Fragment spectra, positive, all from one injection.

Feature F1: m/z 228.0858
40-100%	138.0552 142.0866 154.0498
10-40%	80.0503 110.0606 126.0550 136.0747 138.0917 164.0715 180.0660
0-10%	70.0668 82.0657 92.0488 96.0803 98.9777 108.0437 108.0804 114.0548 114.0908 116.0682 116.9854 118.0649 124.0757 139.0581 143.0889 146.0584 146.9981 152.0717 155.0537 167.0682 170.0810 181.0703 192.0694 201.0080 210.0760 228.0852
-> Composition C10H14NO5+; not identified further. It comes off at 22 s.
Fragment ions: 228.0852 = C10H14NO5+ (precursor); 210.0760 = C10H12NO4+ (H2O lost); 180.0660 = C9H10NO3+ (CH4O2 lost); 164.0715 = C9H10NO2+ (CH2O2 + H2O lost); 154.0498 = C7H8NO3+ (C3H6O2 lost); 142.0866 = C7H12NO2+ (C3H2O3 lost); 138.0917 = C8H12NO+ (C2H2O4 lost); 138.0552 = C7H8NO2+ (C3H6O3 lost); 126.0550 = C6H8NO2+; 124.0757 = C7H10NO+; 114.0548 = C5H8NO2+; 110.0606 = C6H8NO+; 108.0804 = C7H10N+; 108.0437 = C6H6NO+; 96.0803 = C6H10N+; 82.0657 = C5H8N+; 80.0503 = C5H6N+

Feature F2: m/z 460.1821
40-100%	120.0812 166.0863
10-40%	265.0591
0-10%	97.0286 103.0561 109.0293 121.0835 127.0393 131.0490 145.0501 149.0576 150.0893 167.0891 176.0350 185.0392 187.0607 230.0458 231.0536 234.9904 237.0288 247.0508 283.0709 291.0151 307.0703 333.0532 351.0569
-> C20H30NO11+; most likely C20H29NO11 as [M+H]+. No structure assigned. Class: Carboxylic acids and derivatives. It comes off at 34 s.
Fragment ions: 265.0591 = C12H11NO6+•; 166.0863 = C9H12NO2+; 131.0490 = C9H7O+; 127.0393 = C6H7O3+; 120.0812 = C8H10N+; 97.0286 = C5H5O2+

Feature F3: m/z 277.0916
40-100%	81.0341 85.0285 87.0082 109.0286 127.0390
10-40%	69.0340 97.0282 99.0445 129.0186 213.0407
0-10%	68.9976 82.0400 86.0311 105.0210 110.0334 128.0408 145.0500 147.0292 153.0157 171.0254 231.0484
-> Composition C11H17O8+; not identified further. It comes off at 35 s.
Fragment ions: 147.0292 = C5H7O5+; 129.0186 = C5H5O4+; 127.0390 = C6H7O3+; 109.0286 = C6H5O2+; 99.0445 = C5H7O2+; 97.0282 = C5H5O2+; 87.0082 = C3H3O3+; 85.0285 = C4H5O2+; 81.0341 = C5H5O+; 69.0340 = C4H5O+; 68.9976 = C3HO2+

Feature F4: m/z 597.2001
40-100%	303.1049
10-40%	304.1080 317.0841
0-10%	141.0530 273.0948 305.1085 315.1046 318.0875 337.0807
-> No confident match or formula. It comes off at 37 s.

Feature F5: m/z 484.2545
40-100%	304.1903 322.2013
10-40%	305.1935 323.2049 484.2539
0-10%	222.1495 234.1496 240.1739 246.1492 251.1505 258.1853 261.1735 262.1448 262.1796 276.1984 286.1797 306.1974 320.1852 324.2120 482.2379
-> C24H38NO9+; most likely C24H37NO9 as [M+H]+. No structure assigned. It comes off at 41 s.
Fragment ions: 484.2539 = C24H38NO9+ (precursor); 322.2013 = C18H28NO4+; 320.1852 = C18H26NO4+; 304.1903 = C18H26NO3+

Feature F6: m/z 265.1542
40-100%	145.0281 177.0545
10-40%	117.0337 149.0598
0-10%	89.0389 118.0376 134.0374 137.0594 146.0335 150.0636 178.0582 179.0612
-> Putatively Feruloylputrescine (C14H20N2O3, [M+H]+): COc1cc(C=CC(=O)NCCCCN)ccc1O. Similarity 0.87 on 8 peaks. It comes off at 61 s.
Fragment ions: 177.0545 = C10H9O3+ feruloyl acylium; 149.0598 = C9H9O2+ (*C=Cc1ccc(O)c(OC)c1); 145.0281 = C9H5O2+; 117.0337 = C8H5O+; 89.0389 = C7H5+

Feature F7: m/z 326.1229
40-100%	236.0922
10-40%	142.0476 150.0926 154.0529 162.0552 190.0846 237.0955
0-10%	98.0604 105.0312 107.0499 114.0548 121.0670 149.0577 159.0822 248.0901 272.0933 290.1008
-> Composition C15H20NO7+; not identified further. It comes off at 76 s.
Fragment ions: 236.0922 = C12H14NO4+ (C3H6O3 lost); 162.0552 = C9H8NO2+; 114.0548 = C5H8NO2+; 98.0604 = C5H8NO+

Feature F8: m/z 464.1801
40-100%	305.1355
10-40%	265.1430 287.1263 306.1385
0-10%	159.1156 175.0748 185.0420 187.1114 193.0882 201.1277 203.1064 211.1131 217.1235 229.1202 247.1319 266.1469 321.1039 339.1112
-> No confident match or formula. It comes off at 93 s.

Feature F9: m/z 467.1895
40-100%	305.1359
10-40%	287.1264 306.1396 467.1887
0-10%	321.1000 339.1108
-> C21H32NaO10+; most likely C21H32O10 as [M+Na]+. No structure assigned. It comes off at 97 s.
Fragment ions: 467.1887 = C21H32NaO10+ (precursor); 305.1359 = C15H22NaO5+; 287.1264 = C15H20NaO4+

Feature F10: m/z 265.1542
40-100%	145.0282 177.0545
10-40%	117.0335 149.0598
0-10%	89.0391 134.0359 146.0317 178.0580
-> C14H20N2O3, seen as [M+H]+. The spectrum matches Feruloylputrescine, COc1cc(C=CC(=O)NCCCCN)ccc1O (MSI level 2). Isomers are not excluded. It comes off at 115 s.
Fragment ions: 177.0545 = C10H9O3+ feruloyl acylium; 149.0598 = C9H9O2+ (*C=Cc1ccc(O)c(OC)c1); 145.0282 = C9H5O2+; 117.0335 = C8H5O+; 89.0391 = C7H5+

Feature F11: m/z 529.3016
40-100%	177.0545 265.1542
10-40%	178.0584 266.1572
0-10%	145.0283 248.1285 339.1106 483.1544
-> Composition C28H41N4O6+; not identified further. Class: Cinnamic acids and derivatives. It comes off at 116 s.
Fragment ions: 265.1542 = C14H21N2O3+; 248.1285 = C14H18NO3+; 177.0545 = C10H9O3+

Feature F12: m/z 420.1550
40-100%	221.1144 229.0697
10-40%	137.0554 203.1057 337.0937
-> No confident match or formula. It comes off at 129 s.

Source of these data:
Source given for the study: food metagenome
Mass spectrometer: maXis
Preparation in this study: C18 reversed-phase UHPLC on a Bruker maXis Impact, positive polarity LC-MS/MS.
Setting: food
Material: shishito pepper
Method: maXis Impact C18 RP-UHPLC positive mode
Study: GFOP CMI workshop test data
Repository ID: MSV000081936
